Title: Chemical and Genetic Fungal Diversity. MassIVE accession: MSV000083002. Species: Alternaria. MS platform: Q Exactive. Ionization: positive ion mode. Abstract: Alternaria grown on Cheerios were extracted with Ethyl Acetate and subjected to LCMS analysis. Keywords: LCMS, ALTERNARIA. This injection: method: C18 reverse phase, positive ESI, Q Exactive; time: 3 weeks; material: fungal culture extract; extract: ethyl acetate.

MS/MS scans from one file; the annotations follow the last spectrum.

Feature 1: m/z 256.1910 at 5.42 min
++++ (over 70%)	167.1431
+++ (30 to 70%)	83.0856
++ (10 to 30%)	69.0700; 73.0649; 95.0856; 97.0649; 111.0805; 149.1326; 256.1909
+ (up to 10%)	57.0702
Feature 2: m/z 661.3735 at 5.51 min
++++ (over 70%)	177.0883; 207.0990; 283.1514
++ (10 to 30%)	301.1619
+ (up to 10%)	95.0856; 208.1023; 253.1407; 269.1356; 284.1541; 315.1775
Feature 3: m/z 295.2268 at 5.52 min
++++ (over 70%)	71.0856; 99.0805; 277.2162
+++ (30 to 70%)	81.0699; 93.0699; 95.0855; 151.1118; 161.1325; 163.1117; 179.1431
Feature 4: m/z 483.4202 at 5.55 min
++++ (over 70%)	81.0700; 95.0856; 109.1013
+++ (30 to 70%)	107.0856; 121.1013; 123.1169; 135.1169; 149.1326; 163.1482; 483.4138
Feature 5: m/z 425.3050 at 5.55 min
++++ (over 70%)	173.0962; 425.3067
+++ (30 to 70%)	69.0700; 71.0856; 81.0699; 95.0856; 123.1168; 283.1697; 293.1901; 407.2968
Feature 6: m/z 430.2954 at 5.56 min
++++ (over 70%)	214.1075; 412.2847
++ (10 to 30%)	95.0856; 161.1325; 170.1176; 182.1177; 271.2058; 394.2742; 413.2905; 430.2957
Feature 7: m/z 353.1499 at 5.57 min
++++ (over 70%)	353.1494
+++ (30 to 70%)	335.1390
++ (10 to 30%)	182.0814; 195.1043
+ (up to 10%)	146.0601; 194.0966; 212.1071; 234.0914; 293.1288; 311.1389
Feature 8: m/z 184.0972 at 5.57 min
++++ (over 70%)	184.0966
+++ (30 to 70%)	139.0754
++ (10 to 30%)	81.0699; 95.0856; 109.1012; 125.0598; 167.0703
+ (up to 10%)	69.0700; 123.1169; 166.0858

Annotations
1 (256.1910): The ion is C14H26NO3+.
Fragment ions: 256.1909: C14H26NO3+ precursor; 167.1431: C11H19O+ (loss of C3H7NO2); 149.1326: C11H17+ (loss of C3H9NO3); 111.0805: C7H11O+ (loss of C7H15NO2); 97.0649: C6H9O+ (loss of C8H17NO2); 95.0856: C7H11+ (loss of C7H15NO3); 83.0856: C6H11+ (loss of C8H15NO3); 73.0649: C4H9O+ (loss of C10H17NO2); 69.0700: C5H9+ (loss of C9H17NO3); 57.0702: C4H9+ (loss of C10H17NO3)
2 (661.3735): Unknown.
3 (295.2268): The ion is C18H31O3+.
Fragment ions: 277.2162: C18H29O2+ (loss of H2O); 179.1431: C12H19O+ (loss of C6H12O2); 163.1117: C11H15O+ (loss of C7H16O2); 161.1325: C12H17+ (loss of C6H14O3); 151.1118: C10H15O+ (loss of C8H16O2); 99.0805: C6H11O+ (loss of C12H20O2); 95.0855: C7H11+; 93.0699: C7H9+; 81.0699: C6H9+; 71.0856: C5H11+
4 (483.4202): Level 3: related to the [M+H-2H2O]+ ion of Protopanaxadiol, CC(C)=CCCC(C)(O)C1CCC2(C)C1C(O)CC1C3(C)CCC(O)C(C)(C)C3CCC12C, with +C3H6O (+58.0419 Da). 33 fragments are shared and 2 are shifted. That gives C33H55O2+. The link is tentative.
Fragment ions: 163.1482: C12H19+; 149.1326: C11H17+; 109.1013: C8H13+; 107.0856: C8H11+; 95.0856: C7H11+; 81.0700: C6H9+
5 (425.3050): The ion is C28H41O3+.
Fragment ions: 425.3067: C28H41O3+ precursor; 293.1901: C21H25O+ (loss of C7H16O2); 283.1697: C19H23O2+ (loss of C9H18O); 173.0962: C12H13O+; 95.0856: C7H11+; 81.0699: C6H9+; 71.0856: C5H11+; 69.0700: C5H9+
6 (430.2954): [M+H]+ of C26H39NO4; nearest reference CCC(C)c1c(O)c(C(=O)C2C3C(C)CC(C)CC3C=CC2C2(C)OC2C)c(O)n1C, or a close isomer.
Fragment ions: 430.2957: C26H40NO4+ precursor; 412.2847: C26H38NO3+ (loss of H2O); 394.2742: C26H36NO2+ (loss of 2 H2O); 214.1075: C10H16NO4+; 182.1177: C10H16NO2+; 170.1176: C9H16NO2+; 161.1325: C12H17+; 95.0856: C7H11+
7 (353.1499): Ion C20H21N2O4+, likely [M+H]+ of C20H20N2O4; structure open.
Possible structures for C20H20N2O4 [M+H]+ (probability): Chrundudine C, CC(=O)C1=C(O)C2C3c4c[nH]c5cccc(c45)C(O)C3C(C)(C)N2C1=O, p=0.13; something else, p=0.87
Fragment ions: 353.1494: C20H21N2O4+ precursor; 335.1390: C20H19N2O3+ (loss of H2O); 311.1389: C18H19N2O3+ (loss of C2H2O); 293.1288: C18H17N2O2+ (loss of C2H4O2); 234.0914: C16H12NO+ (loss of C4H9NO3); 212.1071: C14H14NO+ (loss of C6H7NO3); 195.1043: C14H13N+•; 194.0966: C14H12N+ (loss of C6H9NO4); 182.0814: C9H12NO3+ (loss of C11H9NO); 146.0601: C9H8NO+
8 (184.0972): Ion C9H14NO3+, likely [M+H]+ of C9H13NO3; structure open.
Possible structures for C9H13NO3 [M+H]+ (probability): 3-Aipta, CC(=O)C1=C(O)C(C(C)C)NC1=O, p=0.19; something else, p=0.81
Fragment ions: 184.0966: C9H14NO3+ precursor; 167.0703: C9H11O3+ (loss of NH3); 166.0858: C9H12NO2+ (loss of H2O); 139.0754: C8H11O2+ (loss of CH3NO); 125.0598: C7H9O2+ (loss of C2H5NO); 109.1012: C8H13+ (loss of CHNO3); 95.0856: C7H11+ (loss of C2H3NO3); 81.0699: C6H9+ (loss of C3H5NO3); 69.0700: C5H9+ (loss of C4H5NO3)
